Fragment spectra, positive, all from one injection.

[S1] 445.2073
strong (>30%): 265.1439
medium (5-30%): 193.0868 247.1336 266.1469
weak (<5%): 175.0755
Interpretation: Losses: C6H12O6 (a hexose) to 265.1439. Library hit: CC(C=CC1(O)C2(C)COC1(C)CC(OC1OC(CO)C(O)C(O)C1O)C2)=CC(=O)O; C21H32O10; [M+H]+. A positional isomer or stereoisomer could give the same spectrum. Belongs to Prenol lipids. RT 138 s.

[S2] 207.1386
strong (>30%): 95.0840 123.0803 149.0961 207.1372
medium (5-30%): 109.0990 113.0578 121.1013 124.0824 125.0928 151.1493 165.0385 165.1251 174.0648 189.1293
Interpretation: The ion is C13H19O2+. Confidence 0.93. RT 128 s.
Structure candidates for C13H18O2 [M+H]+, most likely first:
20% 4-Oxo-b-ionone, CC(=O)C=CC1=C(C)C(=O)CCC1(C)C
4% 1,5-dimethyl-8-(2-oxopropyl)bicyclo[3.2.1]oct-6-en-2-one, CC(=O)CC1C2(C)C=CC1(C)C(=O)CC2
3% 3,5,5-trimethyl-4-[(E)-3-oxobut-1-enyl]cyclohex-2-en-1-one, CC(=O)C=CC1C(C)=CC(=O)CC1(C)C
73% something else

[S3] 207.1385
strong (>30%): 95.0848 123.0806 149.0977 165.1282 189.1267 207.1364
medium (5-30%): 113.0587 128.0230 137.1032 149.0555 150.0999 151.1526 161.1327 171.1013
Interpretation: Peaks explained: 189.1267 C13H17O+, 161.1327 C12H17+, 123.0806 C8H11O+, 113.0587 C6H9O2+, 95.0848 C7H11+. The ion is C13H19O2+. Confidence 0.97. RT 129 s.
